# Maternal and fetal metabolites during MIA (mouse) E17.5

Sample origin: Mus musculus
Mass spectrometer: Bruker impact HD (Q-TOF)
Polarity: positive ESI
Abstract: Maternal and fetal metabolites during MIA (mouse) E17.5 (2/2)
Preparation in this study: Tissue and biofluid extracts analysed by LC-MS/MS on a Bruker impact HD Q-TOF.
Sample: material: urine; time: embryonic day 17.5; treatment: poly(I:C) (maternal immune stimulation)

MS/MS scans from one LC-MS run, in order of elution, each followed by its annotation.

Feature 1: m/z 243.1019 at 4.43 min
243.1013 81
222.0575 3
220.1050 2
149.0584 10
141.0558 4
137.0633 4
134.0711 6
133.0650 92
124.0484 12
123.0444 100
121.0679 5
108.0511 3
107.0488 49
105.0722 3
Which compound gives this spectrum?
Main product ions: 133.0650 C9H9O+, 123.0444 C7H7O2+. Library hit: Equol; C15H14O3; [M+H]+; Oc1ccc(C2COc3cc(O)ccc3C2)cc1. Belongs to Phenylpropanoids and polyketides / Isoflavonoids.

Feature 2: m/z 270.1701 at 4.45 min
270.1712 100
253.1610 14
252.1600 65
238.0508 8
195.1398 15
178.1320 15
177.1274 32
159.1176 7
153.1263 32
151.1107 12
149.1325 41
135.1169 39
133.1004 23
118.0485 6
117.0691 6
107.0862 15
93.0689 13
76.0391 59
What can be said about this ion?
Composition C14H24NO4+; not identified further. Class: Carboxylic acids and derivatives.

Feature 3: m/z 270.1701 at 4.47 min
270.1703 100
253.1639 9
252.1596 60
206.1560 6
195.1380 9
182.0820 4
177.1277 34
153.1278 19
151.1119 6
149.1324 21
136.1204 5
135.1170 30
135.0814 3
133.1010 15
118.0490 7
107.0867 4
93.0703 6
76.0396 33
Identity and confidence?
Composition C14H24NO4+; not identified further.

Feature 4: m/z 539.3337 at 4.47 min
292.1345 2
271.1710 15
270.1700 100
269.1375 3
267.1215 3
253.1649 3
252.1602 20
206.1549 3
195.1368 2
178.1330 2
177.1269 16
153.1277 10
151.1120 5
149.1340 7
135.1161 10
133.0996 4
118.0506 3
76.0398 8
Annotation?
Fragment formulas: 270.1700 C14H24NO4+, 252.1602 C14H22NO3+, 177.1269 C12H17O+, 153.1277 C10H17O+. Composition C28H47N2O8+; not identified further. Class: Carboxylic acids and derivatives.

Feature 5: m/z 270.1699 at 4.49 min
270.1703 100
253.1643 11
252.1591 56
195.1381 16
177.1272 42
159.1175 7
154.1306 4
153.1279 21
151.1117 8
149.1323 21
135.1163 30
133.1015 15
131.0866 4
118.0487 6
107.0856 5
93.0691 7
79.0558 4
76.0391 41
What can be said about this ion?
Peaks explained: 252.1591 C14H22NO3+, 177.1272 C12H17O+, 76.0391 C2H6NO2+. Composition C14H24NO4+; not identified further. Class: Carboxylic acids and derivatives.

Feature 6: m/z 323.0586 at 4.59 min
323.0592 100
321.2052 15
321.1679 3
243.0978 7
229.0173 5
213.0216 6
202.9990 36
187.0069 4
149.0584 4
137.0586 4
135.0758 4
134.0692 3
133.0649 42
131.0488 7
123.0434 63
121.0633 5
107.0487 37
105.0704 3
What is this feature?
Main product ions: 229.0173 C9H9O5S+, 213.0216 C9H9O4S+, 133.0649 C9H9O+, 131.0488 C9H7O+, 123.0434 C7H7O2+, 107.0487 C7H7O+. Ion C15H15O6S+, likely [M+H]+ of C15H14O6S; structure open.
Candidates for C15H14O6S [M+H]+, with the chance of each: O=S(=O)(O)Oc1ccc(C2COc3cc(O)ccc3C2)cc1, p=0.31 | other, p=0.69

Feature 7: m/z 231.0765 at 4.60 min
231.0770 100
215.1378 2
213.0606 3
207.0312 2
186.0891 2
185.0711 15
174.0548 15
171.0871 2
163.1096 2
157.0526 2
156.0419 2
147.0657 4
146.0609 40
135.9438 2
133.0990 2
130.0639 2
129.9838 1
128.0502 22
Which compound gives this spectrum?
Ion C12H11N2O3+, likely [M+H]+ of C12H10N2O3; structure open. Class: Carboxylic acids and derivatives.
Candidates for C12H10N2O3 [M+H]+, with the chance of each: 2-(quinoline-2-carbonylamino)acetic acid, O=C(O)CNC(=O)c1ccc2ccccc2n1, p=0.48 | 2-(isoquinoline-1-carbonylamino)acetic acid, O=C(O)CNC(=O)c1nccc2ccccc12 (in silico), p=0.04 | other, p=0.48

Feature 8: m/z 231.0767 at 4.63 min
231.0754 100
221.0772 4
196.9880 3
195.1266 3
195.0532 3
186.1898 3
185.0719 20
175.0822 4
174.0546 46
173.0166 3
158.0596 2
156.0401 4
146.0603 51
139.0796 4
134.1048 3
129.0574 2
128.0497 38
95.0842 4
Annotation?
Fragment formulas: 185.0719 C11H9N2O+, 174.0546 C10H8NO2+, 146.0603 C9H8NO+, 128.0497 C9H6N+. Ion C12H11N2O3+, likely [M+H]+ of C12H10N2O3; structure open. Class: Carboxylic acids and derivatives.
Candidates for C12H10N2O3 [M+H]+, with the chance of each: 2-(quinoline-2-carbonylamino)acetic acid, O=C(O)CNC(=O)c1ccc2ccccc2n1, p=0.48 | 2-(isoquinoline-1-carbonylamino)acetic acid, O=C(O)CNC(=O)c1nccc2ccccc12 (in silico), p=0.04 | other, p=0.48

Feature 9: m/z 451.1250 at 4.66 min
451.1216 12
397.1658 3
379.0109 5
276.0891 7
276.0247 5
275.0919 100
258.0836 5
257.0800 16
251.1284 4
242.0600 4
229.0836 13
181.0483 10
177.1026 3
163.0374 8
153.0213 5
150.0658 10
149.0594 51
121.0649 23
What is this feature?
Fragment formulas: 275.0919 C15H15O5+, 257.0800 C15H13O4+, 149.0594 C9H9O2+, 121.0649 C8H9O+. Ion C21H23O11+, likely [M+H]+ of C21H22O11; structure open.

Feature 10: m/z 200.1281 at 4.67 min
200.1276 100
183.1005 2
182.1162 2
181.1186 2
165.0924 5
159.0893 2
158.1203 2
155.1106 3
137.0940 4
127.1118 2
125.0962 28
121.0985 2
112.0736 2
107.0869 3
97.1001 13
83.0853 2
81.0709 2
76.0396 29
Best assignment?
Fragment formulas: 125.0962 C8H13O+, 97.1001 C7H13+, 76.0396 C2H6NO2+. Composition C10H18NO3+; not identified further. Class: Carboxylic acids and derivatives.

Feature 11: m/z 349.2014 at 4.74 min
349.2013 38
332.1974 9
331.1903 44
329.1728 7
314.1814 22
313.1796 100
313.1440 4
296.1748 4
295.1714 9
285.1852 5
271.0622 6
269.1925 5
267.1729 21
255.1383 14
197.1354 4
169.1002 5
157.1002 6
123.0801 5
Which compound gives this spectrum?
Composition C20H29O5+; not identified further.

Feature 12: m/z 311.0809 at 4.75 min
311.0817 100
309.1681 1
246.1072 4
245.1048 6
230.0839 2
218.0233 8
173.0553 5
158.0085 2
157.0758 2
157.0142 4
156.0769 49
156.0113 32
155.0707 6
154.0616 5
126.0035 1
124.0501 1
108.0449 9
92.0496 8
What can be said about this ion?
Main product ions: 156.0769 C6H10N3O2+, 156.0113 C6H6NO2S+, 108.0449 C6H6NO+. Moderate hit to Sulfadimethoxine, COc1cc(NS(=O)(=O)c2ccc(N)cc2)nc(OC)n1; C12H14N4O4S as [M+H]+. The formula is firmer than the structure. Could also be Sulfadoxine (COc1ncnc(NS(=O)(=O)c2ccc(N)cc2)c1OC). Class: Benzene and substituted derivatives.

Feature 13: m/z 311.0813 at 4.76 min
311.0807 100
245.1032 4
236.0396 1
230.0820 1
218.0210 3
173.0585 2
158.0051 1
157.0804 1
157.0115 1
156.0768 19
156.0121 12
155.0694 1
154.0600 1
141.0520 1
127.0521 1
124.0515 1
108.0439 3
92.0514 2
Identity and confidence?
Assigned ions: 245.1032 C12H13N4O2+, 156.0768 C6H10N3O2+, 156.0121 C6H6NO2S+, 155.0694 C8H11O3+, 154.0600 C6H8N3O2+, 108.0439 C6H6NO+. [M+H]+ of C12H14N4O4S: Sulfadimethoxine, COc1cc(NS(=O)(=O)c2ccc(N)cc2)nc(OC)n1, or an isomer much like it. Class: Benzene and substituted derivatives.
Candidates for C12H14N4O4S [M+H]+, with the chance of each: Sulfadimethoxine, COc1cc(NS(=O)(=O)c2ccc(N)cc2)nc(OC)n1, p=0.40 | sulphamoprine, COc1cc(OC)nc(NS(=O)(=O)c2ccc(N)cc2)n1, p=0.09 | Sulfadoxine, COc1ncnc(NS(=O)(=O)c2ccc(N)cc2)c1OC, p=0.05 | other, p=0.46

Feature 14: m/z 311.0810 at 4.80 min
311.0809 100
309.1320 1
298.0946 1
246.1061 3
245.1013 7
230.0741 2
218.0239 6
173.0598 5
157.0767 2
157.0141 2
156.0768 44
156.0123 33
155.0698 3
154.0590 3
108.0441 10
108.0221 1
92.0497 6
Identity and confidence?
Level 2: Sulfadimethoxine | C12H14N4O4S | [M+H]+ | COc1cc(NS(=O)(=O)c2ccc(N)cc2)nc(OC)n1 Ambiguous: Sulfadoxine (COc1ncnc(NS(=O)(=O)c2ccc(N)cc2)c1OC) fits too.

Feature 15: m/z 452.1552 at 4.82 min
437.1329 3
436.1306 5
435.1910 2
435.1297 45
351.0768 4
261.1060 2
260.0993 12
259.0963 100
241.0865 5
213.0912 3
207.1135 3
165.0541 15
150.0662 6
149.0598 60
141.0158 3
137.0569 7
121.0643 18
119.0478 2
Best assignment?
Fragment formulas: 259.0963 C15H15O4+, 149.0598 C9H9O2+. Ion C21H26NO10+, likely [M+NH4]+ of C21H22O10; structure open.
Candidates for C21H22O10 [M+NH4]+, with the chance of each: CC(C(=O)c1ccc(OC2OC(C(=O)O)C(O)C(O)C2O)cc1O)c1ccc(O)cc1, p=0.17 | other, p=0.83

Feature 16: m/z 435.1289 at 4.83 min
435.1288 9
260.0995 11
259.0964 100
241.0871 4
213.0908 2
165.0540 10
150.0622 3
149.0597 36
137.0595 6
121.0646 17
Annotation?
Fragments: 259.0964 C15H15O4+, 165.0540 C9H9O3+, 149.0597 C9H9O2+, 137.0595 C8H9O2+, 121.0646 C8H9O+. Ion C21H23O10+, likely [M+H]+ of C21H22O10; structure open.
Candidates for C21H22O10 [M+H]+, with the chance of each: CC(C(=O)c1ccc(OC2OC(C(=O)O)C(O)C(O)C2O)cc1O)c1ccc(O)cc1, p=0.23 | other, p=0.77

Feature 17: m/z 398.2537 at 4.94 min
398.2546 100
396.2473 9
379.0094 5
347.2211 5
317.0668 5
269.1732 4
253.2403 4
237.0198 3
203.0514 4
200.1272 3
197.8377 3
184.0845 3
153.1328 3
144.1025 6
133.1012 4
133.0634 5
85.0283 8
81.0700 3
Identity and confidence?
Main product ions: 269.1732 C15H25O4+, 200.1272 C10H18NO3+, 144.1025 C7H14NO2+, 133.1012 C10H13+, 85.0283 C4H5O2+, 81.0700 C6H9+. [M+H]+ of CAR 14:3;O2, C21H35NO6 (rule-based lipid annotation). Only the carbons, unsaturation and extra oxygens of the chain are known.

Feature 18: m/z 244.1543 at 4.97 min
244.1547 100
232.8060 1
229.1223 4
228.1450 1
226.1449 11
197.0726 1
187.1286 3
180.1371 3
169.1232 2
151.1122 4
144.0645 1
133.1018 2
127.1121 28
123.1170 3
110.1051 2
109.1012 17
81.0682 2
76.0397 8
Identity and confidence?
Assigned ions: 226.1449 C12H20NO3+, 180.1371 C11H18NO+, 151.1122 C10H15O+, 127.1121 C8H15O+, 109.1012 C8H13+, 76.0397 C2H6NO2+. Composition C12H22NO4+; not identified further.

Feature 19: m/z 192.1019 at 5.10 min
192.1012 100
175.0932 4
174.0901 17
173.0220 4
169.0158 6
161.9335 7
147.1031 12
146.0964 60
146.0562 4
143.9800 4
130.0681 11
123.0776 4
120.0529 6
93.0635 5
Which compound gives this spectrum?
Assigned ions: 174.0901 C11H12NO+, 146.0964 C10H12N+. Composition C11H14NO2+; not identified further.

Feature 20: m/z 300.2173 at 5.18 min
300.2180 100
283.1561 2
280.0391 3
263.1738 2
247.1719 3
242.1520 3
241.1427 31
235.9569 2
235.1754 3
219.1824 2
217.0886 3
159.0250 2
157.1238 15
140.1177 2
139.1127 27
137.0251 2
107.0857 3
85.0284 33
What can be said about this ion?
Composition C16H30NO4+; not identified further. Class: Fatty Acyls.

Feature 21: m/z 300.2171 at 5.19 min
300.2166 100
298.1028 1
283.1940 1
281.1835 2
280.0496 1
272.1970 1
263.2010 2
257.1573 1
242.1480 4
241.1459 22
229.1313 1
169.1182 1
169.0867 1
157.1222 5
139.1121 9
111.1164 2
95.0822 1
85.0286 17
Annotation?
Main product ions: 169.0867 C9H13O3+, 157.1222 C9H17O2+, 139.1121 C9H15O+, 111.1164 C8H15+, 85.0286 C4H5O2+. acylcarnitine; CAR 9:1; C16H29NO4; [M+H]+. Double-bond position and branching are not determined.

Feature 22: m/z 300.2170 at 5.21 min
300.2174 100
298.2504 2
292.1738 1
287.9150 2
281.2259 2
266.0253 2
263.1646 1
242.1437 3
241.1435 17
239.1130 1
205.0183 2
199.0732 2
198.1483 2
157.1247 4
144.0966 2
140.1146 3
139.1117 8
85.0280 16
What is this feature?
Assigned ions: 241.1435 C13H21O4+, 139.1117 C9H15O+, 85.0280 C4H5O2+. Composition C16H30NO4+; not identified further. Class: Fatty Acyls.

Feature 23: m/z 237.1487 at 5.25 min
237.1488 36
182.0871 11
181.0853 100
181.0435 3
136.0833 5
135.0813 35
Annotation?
Peaks explained: 181.0853 C10H13O3+, 135.0813 C9H11O+. Composition C14H21O3+; not identified further.

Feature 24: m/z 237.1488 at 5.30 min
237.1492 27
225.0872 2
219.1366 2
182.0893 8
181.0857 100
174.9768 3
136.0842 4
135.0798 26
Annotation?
Peaks explained: 181.0857 C10H13O3+, 135.0798 C9H11O+. Composition C14H21O3+; not identified further.

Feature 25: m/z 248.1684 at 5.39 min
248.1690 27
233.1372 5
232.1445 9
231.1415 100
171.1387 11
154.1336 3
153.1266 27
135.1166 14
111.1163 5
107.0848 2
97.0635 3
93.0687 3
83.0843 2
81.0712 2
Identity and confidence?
Peaks explained: 231.1415 C12H23O2S+, 153.1266 C10H17O+, 135.1166 C10H15+. Tentative composition C12H26NO2S+.

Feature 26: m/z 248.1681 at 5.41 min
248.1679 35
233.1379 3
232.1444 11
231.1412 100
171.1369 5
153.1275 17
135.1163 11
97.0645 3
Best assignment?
Peaks explained: 231.1412 C12H23O2S+, 171.1369 C10H19O2+, 153.1275 C10H17O+, 135.1163 C10H15+. Tentative composition C12H26NO2S+.

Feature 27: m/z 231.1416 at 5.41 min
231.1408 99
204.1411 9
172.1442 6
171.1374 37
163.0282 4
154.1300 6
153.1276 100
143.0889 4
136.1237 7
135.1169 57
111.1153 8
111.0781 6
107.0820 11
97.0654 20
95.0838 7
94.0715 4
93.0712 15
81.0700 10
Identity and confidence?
Fragment formulas: 153.1276 C10H17O+, 135.1169 C10H15+. Composition C12H23O2S+; not identified further.

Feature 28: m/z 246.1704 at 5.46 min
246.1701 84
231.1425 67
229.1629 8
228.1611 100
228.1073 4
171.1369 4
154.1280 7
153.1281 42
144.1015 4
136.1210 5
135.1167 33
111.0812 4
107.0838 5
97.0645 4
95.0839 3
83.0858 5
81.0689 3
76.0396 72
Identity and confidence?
Peaks explained: 228.1611 C12H22NO3+, 153.1281 C10H17O+, 135.1167 C10H15+, 76.0396 C2H6NO2+. Composition C12H24NO4+; not identified further.

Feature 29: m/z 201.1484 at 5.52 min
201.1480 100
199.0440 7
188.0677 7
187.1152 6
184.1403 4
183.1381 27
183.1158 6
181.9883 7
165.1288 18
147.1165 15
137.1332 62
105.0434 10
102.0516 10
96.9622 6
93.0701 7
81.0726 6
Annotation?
Fragments: 183.1381 C11H19O2+, 165.1288 C11H17O+, 147.1165 C11H15+, 137.1332 C10H17+. Composition C11H21O3+; not identified further.
Candidates for C11H20O3 [M+H]+, with the chance of each: 5-heptyl-3-hydroxyoxolan-2-one, CCCCCCCC1CC(O)C(=O)O1, p=0.10 | 6-hexyl-3-hydroxyoxan-2-one, CCCCCCC1CCC(O)C(=O)O1, p=0.06 | 6-(hydroxymethyl)-3,3-dimethyl-6-propyloxan-2-one, CCCC1(CO)CCC(C)(C)C(=O)O1, p=0.05 | other, p=0.79
